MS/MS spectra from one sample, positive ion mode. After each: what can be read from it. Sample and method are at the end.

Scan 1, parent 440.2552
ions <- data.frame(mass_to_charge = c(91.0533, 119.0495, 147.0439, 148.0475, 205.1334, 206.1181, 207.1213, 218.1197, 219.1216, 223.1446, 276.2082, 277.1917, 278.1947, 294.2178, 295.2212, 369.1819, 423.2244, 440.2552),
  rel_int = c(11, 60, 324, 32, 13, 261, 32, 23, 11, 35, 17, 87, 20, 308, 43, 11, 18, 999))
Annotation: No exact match. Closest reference: Dicoumaroyl Spermidine, O=C(C=Cc1ccc(O)cc1)NCCCCNCCCNC(=O)C=Cc1ccc(O)cc1 ([M+H]+ 438.2387), shifted by +2.0157 (+H2). Ion C25H34N3O4+, neutral C25H33N3O4. Most simply two more hydrogens (a reduced form), position undetermined. The scaffold is a hypothesis. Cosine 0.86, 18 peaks. RT 158 s.
Annotated peaks: m/z 440.2552 C25H34N3O4+ (precursor) | m/z 423.2244 C25H31N2O4+ loss of NH3 | m/z 294.2178 C16H28N3O2+ | m/z 277.1917 C16H25N2O2+ | m/z 276.2082 C16H26N3O+ | m/z 223.1446 C12H19N2O2+ | m/z 206.1181 C12H16NO2+ | m/z 205.1334 C12H17N2O+ | m/z 147.0439 C9H7O2+ | m/z 119.0495 C8H7O+

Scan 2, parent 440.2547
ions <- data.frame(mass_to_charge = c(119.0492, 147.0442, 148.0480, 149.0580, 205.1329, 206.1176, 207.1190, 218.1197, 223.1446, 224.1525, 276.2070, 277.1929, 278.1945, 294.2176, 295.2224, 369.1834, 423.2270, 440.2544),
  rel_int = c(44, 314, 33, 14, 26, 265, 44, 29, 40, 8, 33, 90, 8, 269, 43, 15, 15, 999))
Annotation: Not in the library, but it fragments like Dicoumaroyl Spermidine (O=C(C=Cc1ccc(O)cc1)NCCCCNCCCNC(=O)C=Cc1ccc(O)cc1) offset by +2.0157 = +H2. Formula C25H33N3O4, [M+H]+. Probably two more hydrogens (a reduced form); the site is not known. Treat the relationship as a lead only. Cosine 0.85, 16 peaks. RT 159 s.
Annotated peaks: m/z 440.2544 C25H34N3O4+ (precursor) | m/z 423.2270 C25H31N2O4+ loss of NH3 | m/z 294.2176 C16H28N3O2+ | m/z 276.2070 C16H26N3O+ | m/z 223.1446 C12H19N2O2+ | m/z 206.1176 C12H16NO2+ | m/z 205.1329 C12H17N2O+ | m/z 147.0442 C9H7O2+ | m/z 119.0492 C8H7O+

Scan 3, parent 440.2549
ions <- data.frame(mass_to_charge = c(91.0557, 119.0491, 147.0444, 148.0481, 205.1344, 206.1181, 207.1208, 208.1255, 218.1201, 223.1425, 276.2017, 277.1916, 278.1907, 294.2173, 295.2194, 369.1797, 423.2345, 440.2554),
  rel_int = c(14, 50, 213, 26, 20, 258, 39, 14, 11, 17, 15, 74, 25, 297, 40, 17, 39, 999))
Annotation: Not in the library, but it fragments like Dicoumaroyl Spermidine (O=C(C=Cc1ccc(O)cc1)NCCCCNCCCNC(=O)C=Cc1ccc(O)cc1) offset by +2.0157 = +H2. Ion C25H34N3O4+, neutral C25H33N3O4. Suggests two more hydrogens (a reduced form). The formula is firmer than the structure. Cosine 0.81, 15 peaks. RT 160 s.
Annotated peaks: m/z 440.2554 C25H34N3O4+ (precursor) | m/z 294.2173 C16H28N3O2+ | m/z 278.1907 C20H24N+ | m/z 277.1916 C16H25N2O2+ | m/z 223.1425 C12H19N2O2+ | m/z 206.1181 C12H16NO2+ | m/z 205.1344 C12H17N2O+ | m/z 147.0444 C9H7O2+ | m/z 119.0491 C8H7O+

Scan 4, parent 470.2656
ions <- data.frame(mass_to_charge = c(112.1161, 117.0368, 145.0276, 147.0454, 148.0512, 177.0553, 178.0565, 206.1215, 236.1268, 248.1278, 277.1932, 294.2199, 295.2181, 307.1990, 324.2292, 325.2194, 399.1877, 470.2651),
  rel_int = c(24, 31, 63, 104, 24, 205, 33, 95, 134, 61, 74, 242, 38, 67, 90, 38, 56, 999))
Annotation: Likely formula C26H35N3O5 ([M+H]+, ion C26H36N3O5+). Class: Cinnamic acids and derivatives. Estimated probability 0.94. RT 164 s.
Annotated peaks: m/z 470.2651 C26H36N3O5+ (precursor) | m/z 324.2292 C17H30N3O3+ | m/z 295.2181 C20H27N2+ | m/z 248.1278 C14H18NO3+ | m/z 236.1268 C13H18NO3+ | m/z 177.0553 C10H9O3+ | m/z 147.0454 C9H7O2+ | m/z 145.0276 C9H5O2+

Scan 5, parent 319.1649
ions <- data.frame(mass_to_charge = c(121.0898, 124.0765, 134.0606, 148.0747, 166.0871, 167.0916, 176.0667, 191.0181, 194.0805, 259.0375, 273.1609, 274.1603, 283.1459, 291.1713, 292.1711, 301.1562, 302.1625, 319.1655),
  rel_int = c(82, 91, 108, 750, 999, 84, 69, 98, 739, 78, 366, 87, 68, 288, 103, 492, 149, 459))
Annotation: Likely formula C17H22N2O4 ([M+H]+, ion C17H23N2O4+). Estimated probability 0.92. RT 192 s.
Annotated peaks: m/z 319.1655 C17H23N2O4+ (precursor) | m/z 301.1562 C17H21N2O3+ loss of H2O | m/z 291.1713 C16H23N2O3+ loss of CO | m/z 283.1459 C17H19N2O2+ loss of 2 H2O | m/z 273.1609 C16H21N2O2+ loss of CH2O2 | m/z 194.0805 C10H12NO3+ | m/z 166.0871 C9H12NO2+ | m/z 148.0747 C9H10NO+ | m/z 134.0606 C8H8NO+ | m/z 124.0765 C7H10NO+

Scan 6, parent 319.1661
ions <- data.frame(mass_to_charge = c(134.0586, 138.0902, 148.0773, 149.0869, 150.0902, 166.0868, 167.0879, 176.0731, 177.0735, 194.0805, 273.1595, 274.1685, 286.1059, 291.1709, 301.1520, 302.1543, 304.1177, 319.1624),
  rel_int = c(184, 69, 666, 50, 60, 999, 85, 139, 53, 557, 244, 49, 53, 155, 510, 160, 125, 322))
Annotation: Likely formula C17H22N2O4 ([M+H]+, ion C17H23N2O4+). Estimated probability 0.92. RT 192 s.
Annotated peaks: m/z 319.1624 C17H23N2O4+ (precursor) | m/z 291.1709 C16H23N2O3+ loss of CO | m/z 273.1595 C16H21N2O2+ loss of CH2O2 | m/z 194.0805 C10H12NO3+ | m/z 166.0868 C9H12NO2+ | m/z 150.0902 C9H12NO+ | m/z 138.0902 C8H12NO+

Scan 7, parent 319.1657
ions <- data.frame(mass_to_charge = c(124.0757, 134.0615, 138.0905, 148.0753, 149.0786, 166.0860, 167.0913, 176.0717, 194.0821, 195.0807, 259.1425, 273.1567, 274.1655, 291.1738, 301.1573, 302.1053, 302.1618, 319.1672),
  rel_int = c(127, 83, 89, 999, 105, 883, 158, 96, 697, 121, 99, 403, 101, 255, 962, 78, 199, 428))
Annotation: Likely formula C17H22N2O4 ([M+H]+, ion C17H23N2O4+). Estimated probability 0.94. RT 198 s.
Annotated peaks: m/z 319.1672 C17H23N2O4+ (precursor) | m/z 301.1573 C17H21N2O3+ loss of H2O | m/z 259.1425 C15H19N2O2+ loss of C2H4O2 | m/z 195.0807 C14H11O+ | m/z 194.0821 C10H12NO3+ | m/z 176.0717 C10H10NO2+ | m/z 166.0860 C9H12NO2+ | m/z 148.0753 C9H10NO+ | m/z 138.0905 C8H12NO+ | m/z 134.0615 C8H8NO+ | m/z 124.0757 C7H10NO+

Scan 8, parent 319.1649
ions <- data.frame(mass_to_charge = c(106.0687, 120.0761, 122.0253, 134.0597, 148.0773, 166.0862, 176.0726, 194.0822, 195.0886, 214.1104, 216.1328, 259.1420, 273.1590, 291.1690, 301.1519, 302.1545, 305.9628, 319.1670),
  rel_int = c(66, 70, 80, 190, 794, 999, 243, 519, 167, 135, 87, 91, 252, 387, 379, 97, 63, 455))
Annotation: Likely formula C17H22N2O4 ([M+H]+, ion C17H23N2O4+). Estimated probability 0.91. RT 199 s.
Annotated peaks: m/z 319.1670 C17H23N2O4+ (precursor) | m/z 291.1690 C16H23N2O3+ loss of CO | m/z 273.1590 C16H21N2O2+ loss of CH2O2 | m/z 259.1420 C15H19N2O2+ loss of C2H4O2 | m/z 194.0822 C10H12NO3+ | m/z 166.0862 C9H12NO2+ | m/z 134.0597 C8H8NO+

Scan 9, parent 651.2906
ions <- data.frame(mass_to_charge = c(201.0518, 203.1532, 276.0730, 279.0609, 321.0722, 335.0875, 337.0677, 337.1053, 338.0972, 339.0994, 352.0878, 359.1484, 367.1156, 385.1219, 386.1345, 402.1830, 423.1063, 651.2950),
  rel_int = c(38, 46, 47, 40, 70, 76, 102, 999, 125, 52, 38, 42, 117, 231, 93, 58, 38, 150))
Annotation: Not annotated. RT 220 s.

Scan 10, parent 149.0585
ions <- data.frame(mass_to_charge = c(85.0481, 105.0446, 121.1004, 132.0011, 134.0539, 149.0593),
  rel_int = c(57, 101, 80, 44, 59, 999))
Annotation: No confident match or formula. RT 229 s.

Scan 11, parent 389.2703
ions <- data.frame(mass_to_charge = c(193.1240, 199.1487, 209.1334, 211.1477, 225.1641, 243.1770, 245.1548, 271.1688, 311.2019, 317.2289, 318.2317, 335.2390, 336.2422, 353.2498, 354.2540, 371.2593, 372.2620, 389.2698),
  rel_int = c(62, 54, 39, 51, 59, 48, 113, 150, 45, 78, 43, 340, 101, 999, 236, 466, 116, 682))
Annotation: Ion formula C24H37O4+; adduct and structure open. Class: Steroids and steroid derivatives. Estimated probability 1.00. RT 253 s.
Annotated peaks: m/z 389.2698 C24H37O4+ (precursor) | m/z 371.2593 C24H35O3+ loss of H2O | m/z 353.2498 C24H33O2+ loss of 2 H2O | m/z 335.2390 C24H31O+ loss of 3 H2O | m/z 317.2289 C24H29+ loss of H8O4 | m/z 311.2019 C21H27O2+ loss of C3H10O2 | m/z 271.1688 C18H23O2+ | m/z 245.1548 C16H21O2+ | m/z 225.1641 C17H21+ | m/z 211.1477 C16H19+ | m/z 199.1487 C15H19+ | m/z 193.1240 C12H17O2+

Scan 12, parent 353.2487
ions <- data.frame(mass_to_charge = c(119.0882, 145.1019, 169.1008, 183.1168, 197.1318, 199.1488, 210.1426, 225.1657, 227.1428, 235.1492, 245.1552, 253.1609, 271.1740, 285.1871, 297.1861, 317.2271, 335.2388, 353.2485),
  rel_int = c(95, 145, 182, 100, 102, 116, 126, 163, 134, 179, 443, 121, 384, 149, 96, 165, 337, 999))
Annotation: Ion formula C24H33O2+; adduct and structure open. Class: Steroids and steroid derivatives. Estimated probability 1.00. RT 253 s.
Annotated peaks: m/z 353.2485 C24H33O2+ (precursor) | m/z 335.2388 C24H31O+ loss of H2O | m/z 317.2271 C24H29+ loss of 2 H2O | m/z 297.1861 C20H25O2+ loss of C4H8 | m/z 285.1871 C19H25O2+ loss of C5H8 | m/z 253.1609 C18H21O+ | m/z 245.1552 C16H21O2+ | m/z 235.1492 C18H19+ | m/z 227.1428 C16H19O+ | m/z 225.1657 C17H21+ | m/z 199.1488 C15H19+ | m/z 197.1318 C15H17+ | m/z 183.1168 C14H15+ | m/z 169.1008 C13H13+ | m/z 145.1019 C11H13+

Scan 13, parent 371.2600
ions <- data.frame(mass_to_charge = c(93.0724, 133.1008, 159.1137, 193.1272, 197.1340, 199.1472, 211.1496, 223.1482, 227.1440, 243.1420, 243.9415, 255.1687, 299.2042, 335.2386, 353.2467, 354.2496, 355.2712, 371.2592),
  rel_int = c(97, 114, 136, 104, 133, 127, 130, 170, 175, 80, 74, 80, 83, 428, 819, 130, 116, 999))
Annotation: Ion formula C24H35O3+; adduct and structure open. Estimated probability 0.99. RT 253 s.
Annotated peaks: m/z 371.2592 C24H35O3+ (precursor) | m/z 353.2467 C24H33O2+ loss of H2O | m/z 335.2386 C24H31O+ loss of 2 H2O | m/z 227.1440 C16H19O+ | m/z 223.1482 C17H19+ | m/z 211.1496 C16H19+ | m/z 199.1472 C15H19+ | m/z 197.1340 C15H17+ | m/z 133.1008 C10H13+

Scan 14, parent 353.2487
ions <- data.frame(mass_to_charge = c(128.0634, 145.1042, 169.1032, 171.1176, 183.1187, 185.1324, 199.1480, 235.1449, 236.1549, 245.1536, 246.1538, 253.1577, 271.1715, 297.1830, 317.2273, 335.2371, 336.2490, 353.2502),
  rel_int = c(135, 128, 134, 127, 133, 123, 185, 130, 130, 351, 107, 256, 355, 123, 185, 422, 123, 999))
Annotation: Ion formula C24H33O2+; adduct and structure open. Class: Steroids and steroid derivatives. Estimated probability 1.00. RT 254 s.
Annotated peaks: m/z 353.2502 C24H33O2+ (precursor) | m/z 335.2371 C24H31O+ loss of H2O | m/z 317.2273 C24H29+ loss of 2 H2O | m/z 297.1830 C20H25O2+ loss of C4H8 | m/z 271.1715 C18H23O2+ loss of C6H10 | m/z 253.1577 C18H21O+ | m/z 245.1536 C16H21O2+ | m/z 199.1480 C15H19+ | m/z 185.1324 C14H17+ | m/z 171.1176 C13H15+

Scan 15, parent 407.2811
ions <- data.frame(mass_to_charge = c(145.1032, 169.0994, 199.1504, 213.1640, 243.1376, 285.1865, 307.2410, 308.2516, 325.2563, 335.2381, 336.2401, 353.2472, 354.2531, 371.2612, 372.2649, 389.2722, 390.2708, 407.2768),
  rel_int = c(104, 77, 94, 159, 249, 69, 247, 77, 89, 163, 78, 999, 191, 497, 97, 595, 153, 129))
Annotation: Level 3: C24H38O5 | [M+H]+ | 3-alpha-7-beta-12-keto or isomer | CC(CCC(=O)O)C1CCC2C3C(O)CC4CC(O)CCC4(C)C3CC(=O)C12C Could also be 7-Ketodeoxycholic acid (CC(CCC(=O)O)C1CCC2C3C(=O)CC4CC(O)CCC4(C)C3CC(O)C12C). Belongs to Lipids and lipid-like molecules > Steroids and steroid derivatives. RT 254 s.
Annotated peaks: m/z 407.2768 C24H39O5+ (precursor) | m/z 389.2722 C24H37O4+ loss of H2O | m/z 371.2612 C24H35O3+ loss of 2 H2O | m/z 353.2472 C24H33O2+ loss of 3 H2O | m/z 335.2381 C24H31O+ loss of H8O4 | m/z 307.2410 C23H31+ | m/z 213.1640 C16H21+

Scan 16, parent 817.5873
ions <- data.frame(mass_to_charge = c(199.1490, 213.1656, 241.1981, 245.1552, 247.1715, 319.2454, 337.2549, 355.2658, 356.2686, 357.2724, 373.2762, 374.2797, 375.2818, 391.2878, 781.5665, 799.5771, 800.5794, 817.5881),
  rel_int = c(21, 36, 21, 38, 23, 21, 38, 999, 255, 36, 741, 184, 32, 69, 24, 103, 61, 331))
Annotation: Ion formula C48H81O10+; adduct and structure open. Class: Steroids and steroid derivatives. Estimated probability 1.00. RT 272 s.
Annotated peaks: m/z 817.5881 C48H81O10+ (precursor) | m/z 799.5771 C48H79O9+ loss of H2O | m/z 391.2878 C24H39O4+ | m/z 373.2762 C24H37O3+ | m/z 355.2658 C24H35O2+

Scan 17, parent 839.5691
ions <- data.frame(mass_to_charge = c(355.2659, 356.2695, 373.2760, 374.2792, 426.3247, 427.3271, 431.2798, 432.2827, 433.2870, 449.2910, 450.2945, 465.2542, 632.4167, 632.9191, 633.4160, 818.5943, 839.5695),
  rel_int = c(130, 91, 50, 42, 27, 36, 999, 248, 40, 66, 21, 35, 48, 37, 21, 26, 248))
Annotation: Ion formula C48H80NaO10+; adduct and structure open. Class: Steroids and steroid derivatives. Estimated probability 1.00. RT 272 s.
Annotated peaks: m/z 839.5695 C48H80NaO10+ (precursor) | m/z 373.2760 C24H37O3+ | m/z 355.2659 C24H35O2+

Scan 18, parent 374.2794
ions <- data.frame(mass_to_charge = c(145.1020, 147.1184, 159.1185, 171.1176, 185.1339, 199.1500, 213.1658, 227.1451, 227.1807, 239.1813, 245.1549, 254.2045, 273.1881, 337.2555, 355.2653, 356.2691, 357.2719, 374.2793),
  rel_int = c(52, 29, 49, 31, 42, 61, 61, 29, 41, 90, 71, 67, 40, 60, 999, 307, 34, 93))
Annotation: No annotation. RT 273 s.

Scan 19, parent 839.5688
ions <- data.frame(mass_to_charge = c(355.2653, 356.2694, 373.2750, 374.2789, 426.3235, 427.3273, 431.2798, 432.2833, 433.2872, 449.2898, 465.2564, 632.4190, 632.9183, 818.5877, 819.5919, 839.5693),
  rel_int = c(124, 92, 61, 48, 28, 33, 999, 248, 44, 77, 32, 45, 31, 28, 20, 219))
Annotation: Ion formula C48H80NaO10+; adduct and structure open. Class: Steroids and steroid derivatives. Estimated probability 1.00. RT 273 s.
Annotated peaks: m/z 839.5693 C48H80NaO10+ (precursor) | m/z 373.2750 C24H37O3+ | m/z 355.2653 C24H35O2+

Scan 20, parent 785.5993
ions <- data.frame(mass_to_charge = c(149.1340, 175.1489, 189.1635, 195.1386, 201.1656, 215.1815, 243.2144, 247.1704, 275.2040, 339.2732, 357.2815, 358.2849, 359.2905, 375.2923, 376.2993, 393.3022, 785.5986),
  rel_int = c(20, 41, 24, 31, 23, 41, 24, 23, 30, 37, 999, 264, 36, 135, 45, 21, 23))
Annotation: Ion formula C48H81O8+; adduct and structure open. Class: Steroids and steroid derivatives. Estimated probability 1.00. RT 310 s.
Annotated peaks: m/z 785.5986 C48H81O8+ (precursor) | m/z 375.2923 C24H39O3+ | m/z 357.2815 C24H37O2+ | m/z 175.1489 C13H19+

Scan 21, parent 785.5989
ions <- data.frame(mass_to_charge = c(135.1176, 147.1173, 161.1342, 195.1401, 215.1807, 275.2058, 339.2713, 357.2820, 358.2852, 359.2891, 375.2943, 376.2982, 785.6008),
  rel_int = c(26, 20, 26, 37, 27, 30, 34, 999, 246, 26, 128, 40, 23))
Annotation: Ion formula C48H81O8+; adduct and structure open. Class: Steroids and steroid derivatives. Estimated probability 1.00. RT 312 s.
Annotated peaks: m/z 785.6008 C48H81O8+ (precursor) | m/z 357.2820 C24H37O2+

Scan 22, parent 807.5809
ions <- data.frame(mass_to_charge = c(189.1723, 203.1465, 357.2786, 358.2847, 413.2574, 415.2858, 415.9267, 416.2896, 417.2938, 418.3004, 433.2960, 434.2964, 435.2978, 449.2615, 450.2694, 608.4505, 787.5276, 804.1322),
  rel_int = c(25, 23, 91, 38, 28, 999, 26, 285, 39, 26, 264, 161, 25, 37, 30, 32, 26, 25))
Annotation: Ion formula C48H80NaO8+; adduct and structure open. Class: Steroids and steroid derivatives. Estimated probability 0.97. RT 312 s.

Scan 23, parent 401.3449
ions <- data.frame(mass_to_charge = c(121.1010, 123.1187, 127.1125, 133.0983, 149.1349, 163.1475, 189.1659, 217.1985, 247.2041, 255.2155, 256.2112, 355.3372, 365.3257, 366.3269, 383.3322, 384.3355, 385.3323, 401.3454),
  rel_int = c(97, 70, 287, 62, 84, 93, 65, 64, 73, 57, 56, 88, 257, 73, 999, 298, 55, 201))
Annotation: Ion formula C27H45O2+; adduct and structure open. Class: Steroids and steroid derivatives. Estimated probability 1.00. RT 316 s.
Candidates for C27H44O2 [M+H]+, with the chance of each: alfacalcidol, C=C1C(=CC=C2CCCC3(C)C2CCC3C(C)CCCC(C)C)CC(O)CC1O: 25% | 3beta-hydroxy-5-cholesten-26-al, CC(C=O)CCCC(C)C1CCC2C3CC=C4CC(O)CCC4(C)C3CCC12C: 12% | cholesta-5,7-dien-3beta,25-diol, CC(CCCC(C)(C)O)C1CCC2C3=CC=C4CC(O)CCC4(C)C3CCC21C: 10% | 25-epoxycholesterol, CC(CCC1OC1(C)C)C1CCC2C3CC=C4CC(O)CCC4(C)C3CCC12C: 6% | none of these: 47%
Annotated peaks: m/z 401.3454 C27H45O2+ (precursor) | m/z 383.3322 C27H43O+ loss of H2O | m/z 355.3372 C26H43+ loss of CH2O2 | m/z 247.2041 C17H27O+ | m/z 163.1475 C12H19+ | m/z 127.1125 C8H15O+ | m/z 121.1010 C9H13+

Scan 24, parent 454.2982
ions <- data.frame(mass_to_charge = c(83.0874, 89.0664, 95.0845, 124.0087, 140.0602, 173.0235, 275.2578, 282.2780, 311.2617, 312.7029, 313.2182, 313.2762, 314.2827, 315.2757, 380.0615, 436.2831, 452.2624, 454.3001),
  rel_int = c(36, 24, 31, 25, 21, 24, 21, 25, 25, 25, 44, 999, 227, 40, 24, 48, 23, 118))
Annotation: Level 3: LPE 16:0 | C21H44NO7P | [M+H]+. The spectrum gives chain length, not branching or attachment site. RT 346 s.
Annotated peaks: m/z 436.2831 C21H43NO6P+ loss of H2O | m/z 313.2762 C19H37O3+

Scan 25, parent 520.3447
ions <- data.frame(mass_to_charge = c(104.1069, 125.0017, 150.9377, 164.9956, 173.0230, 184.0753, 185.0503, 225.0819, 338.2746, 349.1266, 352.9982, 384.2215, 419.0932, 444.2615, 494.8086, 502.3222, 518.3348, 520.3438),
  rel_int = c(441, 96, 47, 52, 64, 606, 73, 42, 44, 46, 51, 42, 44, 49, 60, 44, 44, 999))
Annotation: Level 3: LPC 18:2 | C26H50NO7P | [M+H]+. RT 353 s.
Annotated peaks: m/z 520.3438 C26H51NO7P+ (precursor) | m/z 184.0753 C12H10NO+ | m/z 164.9956 C4H6O5P+ | m/z 104.1069 C5H14NO+

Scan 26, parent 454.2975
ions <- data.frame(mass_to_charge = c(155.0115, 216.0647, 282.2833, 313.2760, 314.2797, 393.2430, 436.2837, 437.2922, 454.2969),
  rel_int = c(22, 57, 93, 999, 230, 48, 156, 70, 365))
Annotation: Lipid: LPE 16:0 (C21H44NO7P, [M+H]+). RT 357 s.
Annotated peaks: m/z 454.2969 C21H45NO7P+ (precursor) | m/z 436.2837 C21H43NO6P+ loss of H2O | m/z 393.2430 C19H38O6P+ loss of C2H7NO | m/z 313.2760 C19H37O3+

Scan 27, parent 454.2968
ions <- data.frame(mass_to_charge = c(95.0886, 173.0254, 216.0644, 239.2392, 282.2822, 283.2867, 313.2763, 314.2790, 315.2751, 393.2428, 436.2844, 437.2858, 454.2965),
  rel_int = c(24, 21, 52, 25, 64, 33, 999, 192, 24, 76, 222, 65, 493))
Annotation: LPE 16:0, C21H44NO7P, [M+H]+; lysophosphatidylethanolamine by its class-specific fragments. RT 358 s.
Annotated peaks: m/z 454.2965 C21H45NO7P+ (precursor) | m/z 436.2844 C21H43NO6P+ loss of H2O | m/z 393.2428 C19H38O6P+ loss of C2H7NO | m/z 313.2763 C19H37O3+

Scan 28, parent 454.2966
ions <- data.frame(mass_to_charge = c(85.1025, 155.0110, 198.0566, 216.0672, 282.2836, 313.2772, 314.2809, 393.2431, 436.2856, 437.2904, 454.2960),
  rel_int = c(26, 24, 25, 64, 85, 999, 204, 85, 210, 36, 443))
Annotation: Fragments are those of a lysophosphatidylethanolamine. Mass fits LPE 16:0, C21H44NO7P, as [M+H]+. RT 359 s.
Annotated peaks: m/z 454.2960 C21H45NO7P+ (precursor) | m/z 436.2856 C21H43NO6P+ loss of H2O | m/z 393.2431 C19H38O6P+ loss of C2H7NO

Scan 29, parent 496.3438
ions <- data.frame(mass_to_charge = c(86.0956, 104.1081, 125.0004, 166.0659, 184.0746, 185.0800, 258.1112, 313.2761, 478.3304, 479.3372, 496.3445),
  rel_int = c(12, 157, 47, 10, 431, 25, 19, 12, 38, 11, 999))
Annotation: LPC 16:0, C24H50NO7P, [M+H]+; lysophosphatidylcholine by its class-specific fragments. RT 368 s.
Annotated peaks: m/z 496.3445 C24H51NO7P+ (precursor) | m/z 478.3304 C24H49NO6P+ loss of H2O | m/z 125.0004 C2H6O4P+ | m/z 104.1081 C5H14NO+

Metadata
Organism: Homo sapiens
MS platform: impact
Sample: clinical group: healthy; method: C18 reverse phase, ESI positive, Maxis Impact HD; material: feces; extract: ethanol-water (9:1); time: day 0
Dataset: Malawi Legume Study
